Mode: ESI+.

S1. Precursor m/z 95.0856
51.0523,5
55.0545,8 = C4H7+ (loss of C3H4)
67.0548,74 = C5H7+ (loss of C2H4)
79.0022,6
83.0540,6
93.0701,8
95.0857,100 = precursor
Interpretation: Composition C7H11+; not identified further. Confidence 1.00. tR 8.5 min.

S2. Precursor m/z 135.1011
59.0497,5 = C3H7O+ (loss of C3H8O2)
73.0653,100 = C4H9O+ (loss of C2H6O2)
89.0600,21 = C4H9O2+ (loss of C2H6O)
Interpretation: Composition C6H15O3+; not identified further. Likely class: Organooxygen compounds. Confidence 1.00. tR 8.7 min.

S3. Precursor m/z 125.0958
55.0549,7 = C4H7+ (loss of C4H6O)
67.0549,9 = C5H7+ (loss of C3H6O)
69.0340,7 = C4H5O+ (loss of C4H8)
69.0703,9 = C5H9+ (loss of C3H4O)
79.0548,15 = C6H7+ (loss of C2H6O)
81.0148,8
81.0705,29 = C6H9+ (loss of C2H4O)
83.0494,8 = C5H7O+ (loss of C3H6)
97.0652,11 = C6H9O+ (loss of C2H4)
107.0857,33 = C8H11+ (loss of H2O)
125.0960,100 = precursor
Interpretation: Composition C8H13O+; not identified further. May be an in-source fragment. Confidence 1.00. tR 8.8 min.

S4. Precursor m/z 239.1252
59.0497,41 = C3H7O+
87.0443,11 = C4H7O2+
91.0547,5 = C7H7+
95.0857,6 = C7H11+
103.0754,11 = C5H11O2+
105.0335,100 = C7H5O+
109.1012,4 = C8H13+
119.0853,10 = C9H11+
121.1009,5 = C9H13+
161.1317,6 = C12H17+ (loss of CH2O4)
163.0747,81 = C10H11O2+ (loss of C3H8O2)
164.0780,4
175.1481,5
193.1586,15
221.1535,11
239.1243,11
Interpretation: Likely formula C13H18O4 ([M+H]+, ion C13H19O4+). Confidence 0.95. tR 8.7 min.
Chance of each structure for C13H18O4 [M+H]+: 2-[2-(2-methoxyethoxy)ethoxy]-1-phenylethanone, COCCOCCOCC(=O)c1ccccc1, p=14% | 1-(2-hydroxypropoxy)propan-2-yl benzoate, CC(O)COCC(C)OC(=O)c1ccccc1, p=9% | none of these, p=77%

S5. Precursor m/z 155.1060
58.0657,6
67.0548,50 = C5H7+ (loss of C4H8O2)
71.0497,6 = C4H7O+ (loss of C5H8O)
72.9376,31
81.0702,28 = C6H9+ (loss of C3H6O2)
90.9480,6
93.0701,15 = C7H9+ (loss of C2H6O2)
95.0856,58 = C7H11+ (loss of C2H4O2)
97.0650,11 = C6H9O+ (loss of C3H6O)
98.9844,11
109.0652,5 = C7H9O+ (loss of C2H6O)
109.1011,100 = C8H13+ (loss of CH2O2)
113.9636,91
114.0913,54
119.0854,14 = C9H11+ (loss of 2 H2O)
137.0960,27 = C9H13O+ (loss of H2O)
137.1323,6
155.1064,28 = precursor
Interpretation: Likely formula C9H14O2 ([M+H]+, ion C9H15O2+). Confidence 0.91. tR 8.4 min.
Chance of each structure for C9H14O2 [M+H]+: 5-pent-1-enyloxolan-2-one, CCCC=CC1CCC(=O)O1, p=15% | none of these, p=85%

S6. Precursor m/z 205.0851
57.0705,10 = C4H9+
83.0494,16 = C5H7O+
87.0443,17 = C4H7O2+
95.0860,5
105.0699,10 = C8H9+
107.0855,14 = C8H11+ (loss of C4H2O3)
131.0851,5 = C10H11+ (loss of C2H2O3)
149.0228,100 = C8H5O3+ (loss of C4H8)
150.0264,7
159.1165,6
187.1116,6
205.0851,17 = precursor
Interpretation: Composition C12H13O3+; not identified further. Confidence 1.00. tR 8.4 min.

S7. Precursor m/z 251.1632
57.0705,66 = C4H9+
59.0498,32 = C3H7O+
67.0547,20 = C5H7+
79.0547,25 = C6H7+
83.0495,100 = C5H7O+
85.0652,55 = C5H9O+
93.0700,27 = C7H9+
105.0698,29 = C8H9+
107.0856,74 = C8H11+
121.1012,21 = C9H13+
131.0852,24 = C10H11+
133.1008,20 = C10H13+
149.0229,84
187.1477,21 = C14H19+ (loss of CH2O2 + H2O)
195.1166,29
205.1583,38 = C14H21O+ (loss of CH2O2)
209.1318,29
233.1523,29 = C15H21O2+ (loss of H2O)
Interpretation: Likely formula C15H22O3 ([M+H]+, ion C15H23O3+). Confidence 0.91. tR 8.4 min.

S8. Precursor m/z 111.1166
55.0548,27 = C4H7+ (loss of C4H8)
56.9654,7
67.0547,8 = C5H7+ (loss of C3H8)
69.0338,9
69.0704,100 = C5H9+ (loss of C3H6)
79.0182,7
81.0703,5 = C6H9+ (loss of C2H6)
83.0496,7
88.0047,6
91.0545,11
93.0700,32
95.0496,6
Interpretation: Composition C8H15+; not identified further. Confidence 1.00. tR 8.7 min.

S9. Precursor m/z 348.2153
75.0265,5
145.0641,5 = C10H9O+
147.0798,4 = C10H11O+
161.0953,5 = C11H13O+
163.0748,9 = C10H11O2+
203.1058,43 = C13H15O2+
239.1421,9 = C17H19O+
267.1374,7 = C18H19O2+ (loss of C2H11NO2)
267.1731,26 = C19H23O+ (loss of CH7NO3)
285.1834,21 = C19H25O2+ (loss of CH5NO2)
295.1678,21 = C20H23O2+ (loss of 2 H2O + NH3)
313.1780,17 = C20H25O3+ (loss of H2O + NH3)
329.1731,5
331.1883,100 = C20H27O4+ (loss of NH3)
332.1917,17
Interpretation: Likely formula C20H26O4 ([M+NH4]+, ion C20H30NO4+). Likely class: Prenol lipids. Confidence 0.95. tR 8.7 min.
Chance of each structure for C20H26O4 [M+NH4]+: 15-Hydroxy-7-oxodehydroabietic acid, CC(C)(O)c1ccc2c(c1)C(=O)CC1C(C)(C(=O)O)CCCC21C, p=17% | none of these, p=83%

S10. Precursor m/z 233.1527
57.0705,27 = C4H9+
83.0495,20 = C5H7O+
95.0858,24 = C7H11+
105.0701,31 = C8H9+
107.0856,27 = C8H11+
123.0800,42 = C8H11O+
131.0854,27 = C10H11+
133.1012,20 = C10H13+
151.0748,87 = C9H11O2+ (loss of C6H10)
155.0700,24
173.0808,46
177.0899,38 = C11H13O2+ (loss of C4H8)
187.1486,27 = C14H19+ (loss of CH2O2)
197.1170,19
215.1066,22
215.1431,32 = C15H19O+ (loss of H2O)
217.1064,73
233.1528,100 = precursor
Interpretation: Composition C15H21O2+; not identified further. Confidence 1.00. tR 8.4 min.

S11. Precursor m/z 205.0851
57.0704,12 = C4H9+
87.0443,21 = C4H7O2+
149.0228,100 = C8H5O3+ (loss of C4H8)
150.0265,4
187.1114,4
205.0857,7 = precursor
Interpretation: Composition C12H13O3+; not identified further. Confidence 1.00. tR 8.6 min.

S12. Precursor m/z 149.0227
59.0497,5
65.0391,2 = C5H5+ (loss of C3O3)
73.0653,12
87.0442,1
93.0337,2 = C6H5O+ (loss of C2O2)
93.0700,1
105.0334,1 = C7H5O+ (loss of CO2)
111.0439,1
121.0283,15 = C7H5O2+ (loss of CO)
149.0229,100 = precursor
Interpretation: Composition C8H5O3+; not identified further. Confidence 1.00. tR 8.7 min.

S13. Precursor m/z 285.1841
83.0496,28 = C5H7O+
85.0652,25 = C5H9O+
105.0700,33 = C8H9+
107.0856,49 = C8H11+
121.1012,18 = C9H13+
131.0851,45 = C10H11+
145.0645,100 = C10H9O+
149.0957,51 = C10H13O+
167.1059,28 = C10H15O2+
177.0904,71 = C11H13O2+
187.1478,18 = C14H19+ (loss of C5H6O2)
195.1010,30
197.1323,21 = C15H17+ (loss of C4H8O2)
205.1582,85 = C14H21O+ (loss of C5H4O)
209.1322,21 = C16H17+ (loss of C3H8O2)
215.1423,21 = C15H19O+ (loss of C4H6O)
233.1528,40 = C15H21O2+ (loss of C4H4)
285.1843,59 = precursor
Interpretation: Composition C19H25O2+; not identified further. Confidence 1.00. tR 8.4 min.

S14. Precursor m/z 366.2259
107.0854,21 = C8H11+
149.0960,11 = C10H13O+
151.0750,28 = C9H11O2+
167.1063,10 = C10H15O2+
213.1269,6
225.1631,6 = C17H21+
239.1791,13 = C18H23+
243.1741,16 = C17H23O+
257.1886,18 = C18H25O+
267.1734,25 = C19H23O+ (loss of CH9NO4)
285.1500,8
285.1834,100 = C19H25O2+ (loss of CH7NO3)
286.1882,11
297.1842,20
303.1935,48 = C19H27O3+ (loss of CH5NO2)
313.1791,15 = C20H25O3+ (loss of 2 H2O + NH3)
331.1879,36
349.1972,18
Interpretation: Likely formula C20H28O5 ([M+NH4]+, ion C20H32NO5+). Confidence 0.96. tR 8.6 min.

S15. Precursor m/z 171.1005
55.0549,50 = C4H7+
67.0548,22 = C5H7+
69.0704,39 = C5H9+
79.0547,19 = C6H7+ (loss of C3H8O3)
81.0704,19 = C6H9+ (loss of C3H6O3)
83.0858,47 = C6H11+ (loss of C3H4O3)
89.0713,13
93.0704,13 = C7H9+ (loss of C2H6O3)
97.0650,12 = C6H9O+ (loss of C3H6O2)
97.1013,100 = C7H13+ (loss of C2H2O3)
107.0856,31 = C8H11+ (loss of CH2O2 + H2O)
109.1012,10 = C8H13+ (loss of CH2O3)
116.1071,17
125.0959,78 = C8H13O+ (loss of CH2O2)
130.9663,18
135.1168,12
153.0908,13 = C9H13O2+ (loss of H2O)
171.0994,19 = precursor
Interpretation: Composition C9H15O3+; not identified further. Likely class: Lactones. Confidence 1.00. tR 8.7 min.

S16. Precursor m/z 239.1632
59.0498,31 = C3H7O+
93.0702,4 = C7H9+
95.0860,8 = C7H11+
103.0755,12 = C5H11O2+
105.0335,100 = C7H5O+
119.0857,8 = C9H11+
123.0803,9 = C8H11O+
149.0233,9
163.0749,84
175.1482,4 = C13H19+ (loss of CH2O2 + H2O)
203.1434,11 = C14H19O+ (loss of 2 H2O)
221.1537,11 = C14H21O2+ (loss of H2O)
239.1628,5 = precursor
Interpretation: Composition C14H23O3+; not identified further. Confidence 0.99. tR 8.5 min.

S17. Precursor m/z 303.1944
69.0704,78 = C5H9+
85.0650,37 = C5H9O+
95.0858,35 = C7H11+
111.1168,82 = C8H15+
131.0851,68 = C10H11+
133.1010,29 = C10H13+
161.0958,46 = C11H13O+
171.0797,66 = C12H11O+
173.0955,40 = C12H13O+
225.1271,27 = C16H17O+ (loss of C3H10O2)
227.1424,66 = C16H19O+ (loss of C3H8O2)
249.1843,41 = C16H25O2+ (loss of C3H2O)
257.1542,43 = C17H21O2+ (loss of C2H6O)
257.1869,29
267.1738,54 = C19H23O+ (loss of 2 H2O)
285.1835,54 = C19H25O2+ (loss of H2O)
286.2174,63
303.1936,100 = precursor
Interpretation: Composition C19H27O3+; not identified further. Confidence 1.00. tR 8.5 min.

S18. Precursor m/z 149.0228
59.0498,6
65.0391,2 = C5H5+ (loss of C3O3)
73.0653,11
87.0442,1
93.0336,1 = C6H5O+ (loss of C2O2)
105.0333,1 = C7H5O+ (loss of CO2)
121.0283,15 = C7H5O2+ (loss of CO)
149.0229,100 = precursor
Interpretation: Composition C8H5O3+; not identified further. Confidence 1.00. tR 8.5 min.

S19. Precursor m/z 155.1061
58.0658,14
67.0548,48 = C5H7+ (loss of C4H8O2)
72.9375,18
81.0702,25 = C6H9+ (loss of C3H6O2)
85.0283,6 = C4H5O2+ (loss of C5H10)
93.0700,22 = C7H9+ (loss of C2H6O2)
95.0856,100 = C7H11+ (loss of C2H4O2)
97.0648,8 = C6H9O+ (loss of C3H6O)
99.0436,6 = C5H7O2+ (loss of C4H8)
109.0650,8 = C7H9O+ (loss of C2H6O)
109.1012,78 = C8H13+ (loss of CH2O2)
113.9636,62
114.0913,77
119.0854,9 = C9H11+ (loss of 2 H2O)
137.0596,6
137.0956,18 = C9H13O+ (loss of H2O)
137.1321,5
155.1067,25 = precursor
Interpretation: Likely formula C9H14O2 ([M+H]+, ion C9H15O2+). Confidence 0.90. tR 8.6 min.
Chance of each structure for C9H14O2 [M+H]+: 5-pent-1-enyloxolan-2-one, CCCC=CC1CCC(=O)O1, p=14% | none of these, p=86%

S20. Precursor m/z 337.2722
67.0547,54 = C5H7+
69.0703,21 = C5H9+
81.0702,100 = C6H9+
83.0856,21 = C6H11+
93.0702,36 = C7H9+
95.0857,89 = C7H11+
107.0856,20 = C8H11+
109.1013,55 = C8H13+
121.1014,34 = C9H13+
141.0910,35 = C8H13O2+
147.1169,33 = C11H15+
185.1324,34 = C14H17+
199.1116,51
225.1269,63
245.1894,37
257.1534,68
257.1896,20 = C18H25O+ (loss of C3H12O2)
273.1838,46
Interpretation: Composition C21H37O3+; not identified further. Confidence 0.99. tR 8.6 min.
Chance of each structure for C21H36O3 [M+H]+: Pregnanetriol, CC(O)C1(O)CCC2C3CCC4CC(O)CCC4(C)C3CCC21C, p=26% | none of these, p=74%

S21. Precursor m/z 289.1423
81.0702,7 = C6H9+
107.0857,8 = C8H11+
119.0853,18 = C9H11+
121.0284,6 = C7H5O2+
131.0856,8 = C10H11+
147.0799,17 = C10H11O+
157.1008,6 = C12H13+
161.0591,100 = C10H9O2+
162.0631,6
173.0590,11 = C11H9O2+
187.0750,8 = C12H11O2+
191.1065,7 = C12H15O2+ (loss of C5H6O2)
225.1641,7
227.1267,5
243.1370,22 = C16H19O2+ (loss of CH2O2)
243.1729,18
261.1849,7
289.1431,19 = precursor
Interpretation: Composition C17H21O4+; not identified further. Likely class: Prenol lipids. Confidence 1.00. tR 8.7 min.

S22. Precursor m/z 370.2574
81.0702,17 = C6H9+
123.1166,42 = C9H15+
167.1062,17 = C10H15O2+
201.1628,52 = C15H21+
209.1163,30 = C12H17O3+
211.1473,61
243.1735,29 = C17H23O+
243.2097,19 = C18H27+
245.1890,22 = C17H25O+
247.1686,20
253.1942,73 = C19H25+
261.1474,23
271.1696,28 = C18H23O2+ (loss of C2H13NO3)
271.2053,100 = C19H27O+ (loss of CH9NO4)
289.1795,34 = C18H25O3+ (loss of C2H11NO2)
289.2157,44 = C19H29O2+ (loss of CH7NO3)
299.1988,44 = C20H27O2+ (loss of H9NO3)
317.2089,93 = C20H29O3+ (loss of 2 H2O + NH3)
Interpretation: Likely formula C20H32O5 ([M+NH4]+, ion C20H36NO5+). Confidence 0.95. tR 8.4 min.

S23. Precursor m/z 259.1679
93.0702,14 = C7H9+
95.0857,25 = C7H11+
117.0696,13 = C9H9+
121.1011,16 = C9H13+
131.0851,55 = C10H11+
143.0850,32 = C11H11+
145.0999,19 = C11H13+
157.1008,83 = C12H13+
159.1161,15 = C12H15+
171.1164,41 = C13H15+ (loss of C4H8O2)
185.1315,46 = C14H17+ (loss of C3H6O2)
187.1475,15 = C14H19+ (loss of C3H4O2)
199.1469,20 = C15H19+ (loss of C2H4O2)
201.0906,21 = C13H13O2+ (loss of C4H10)
213.1279,32 = C15H17O+ (loss of C2H6O)
213.1630,89 = C16H21+ (loss of CH2O2)
241.1577,100 = C17H21O+ (loss of H2O)
259.1689,45 = precursor
Interpretation: Composition C17H23O2+; not identified further. Confidence 1.00. tR 8.7 min.

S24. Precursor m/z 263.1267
101.0602,7 = C5H9O2+
107.0857,6 = C8H11+
131.0856,10 = C10H11+
133.1012,8 = C10H13+
159.0801,8 = C11H11O+
175.0753,15 = C11H11O2+ (loss of C4H8O2)
185.0596,21 = C12H9O2+ (loss of C3H10O2)
187.1120,7 = C13H15O+ (loss of C2H4O3)
199.1109,100 = C14H15O+ (loss of CH2O2 + H2O)
217.1220,7 = C14H17O2+ (loss of CH2O2)
217.1575,28
223.0625,38
225.0422,91
227.0219,33
227.1063,10 = C15H15O2+ (loss of 2 H2O)
245.1163,62 = C15H17O3+ (loss of H2O)
245.1530,6
263.1265,6 = precursor
Interpretation: Likely formula C15H18O4 ([M+H]+, ion C15H19O4+). Confidence 0.94. tR 8.7 min.

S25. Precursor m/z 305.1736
69.0339,20 = C4H5O+
69.0704,100 = C5H9+
75.0266,23
95.0857,17 = C7H11+
107.0856,17 = C8H11+
109.1014,16 = C8H13+
111.1168,91 = C8H15+
131.0855,19 = C10H11+
157.1009,21 = C12H13+
159.1167,15 = C12H15+
171.1170,16 = C13H15+
173.1324,43 = C13H17+
213.1631,60 = C16H21+ (loss of C2H4O4)
227.1432,16 = C16H19O+ (loss of C2H6O3)
241.1582,38 = C17H21O+ (loss of CH2O2 + H2O)
259.1689,30 = C17H23O2+ (loss of CH2O2)
286.2180,48
287.1641,19 = C18H23O3+ (loss of H2O)
Interpretation: Composition C18H25O4+; not identified further. Confidence 0.99. tR 8.5 min.

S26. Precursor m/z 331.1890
91.0546,9 = C7H7+
107.0856,8 = C8H11+
145.0643,14 = C10H9O+
159.0801,40 = C11H11O+
161.0595,8 = C10H9O2+
163.0750,7 = C10H11O2+
185.0956,10 = C13H13O+
203.1060,100 = C13H15O2+
204.1098,10
239.1423,11 = C17H19O+ (loss of C3H8O3)
251.1795,8 = C19H23+ (loss of CH4O4)
267.1734,35 = C19H23O+ (loss of CH2O2 + H2O)
285.1474,41 = C18H21O3+ (loss of C2H6O)
285.1832,19 = C19H25O2+ (loss of CH2O2)
297.1838,17
313.1787,98 = C20H25O3+ (loss of H2O)
314.1822,15
331.1883,30 = precursor
Interpretation: Composition C20H27O4+; not identified further. Confidence 1.00. tR 8.5 min.

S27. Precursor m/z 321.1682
95.0856,13 = C7H11+
145.1011,13 = C11H13+
149.0956,13 = C10H13O+
157.1012,14 = C12H13+
163.0750,21 = C10H11O2+
164.0783,16
171.1167,16 = C13H15+
173.1316,21 = C13H17+
207.0652,17 = C11H11O4+
211.1482,14 = C16H19+
213.1634,14 = C16H21+
229.1578,100 = C16H21O+ (loss of C2H4O4)
239.1418,14 = C17H19O+ (loss of CH6O4)
257.1520,42 = C17H21O2+ (loss of CH2O2 + H2O)
257.1896,17
264.1005,12
275.2003,17
303.1584,12 = C18H23O4+ (loss of H2O)
Interpretation: Likely formula C18H24O5 ([M+H]+, ion C18H25O5+). Confidence 0.91. tR 8.6 min.

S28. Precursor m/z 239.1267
59.0498,25 = C3H7O+
91.0547,4 = C7H7+
95.0860,6 = C7H11+
103.0754,6 = C5H11O2+
105.0336,100 = C7H5O+
106.0372,4
119.0855,6 = C9H11+
121.1014,4 = C9H13+
123.0806,6 = C8H11O+
161.1328,5 = C12H17+ (loss of CH2O4)
163.0749,81 = C10H11O2+ (loss of C3H8O2)
164.0783,6
175.1483,4
193.1591,5
203.1434,6
221.1525,8
Interpretation: Likely formula C13H18O4 ([M+H]+, ion C13H19O4+). Confidence 0.96. tR 8.5 min.
Chance of each structure for C13H18O4 [M+H]+: 2-[2-(2-methoxyethoxy)ethoxy]-1-phenylethanone, COCCOCCOCC(=O)c1ccccc1, p=14% | 1-(2-hydroxypropoxy)propan-2-yl benzoate, CC(O)COCC(C)OC(=O)c1ccccc1, p=9% | none of these, p=77%

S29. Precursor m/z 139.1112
56.9654,74
67.0546,9 = C5H7+ (loss of C4H8O)
69.0340,9 = C4H5O+ (loss of C5H10)
69.0703,35 = C5H9+ (loss of C4H6O)
79.0546,21 = C6H7+ (loss of C3H8O)
81.0701,32 = C6H9+ (loss of C3H6O)
83.0493,88 = C5H7O+ (loss of C4H8)
91.0545,9 = C7H7+ (loss of C2H8O)
93.0700,68 = C7H9+ (loss of C2H6O)
95.0856,42 = C7H11+ (loss of C2H4O)
97.0648,31 = C6H9O+ (loss of C3H6)
98.9612,16
111.0803,15 = C7H11O+ (loss of C2H4)
116.9720,18
121.0283,9
121.0396,7
121.1008,51 = C9H13+ (loss of H2O)
139.1111,100 = precursor
Interpretation: Composition C9H15O+; not identified further. Confidence 1.00. tR 8.5 min.

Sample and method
Organisms in the study include: Bacteria, Fungi
MS platform: Q Exactive Plus
Run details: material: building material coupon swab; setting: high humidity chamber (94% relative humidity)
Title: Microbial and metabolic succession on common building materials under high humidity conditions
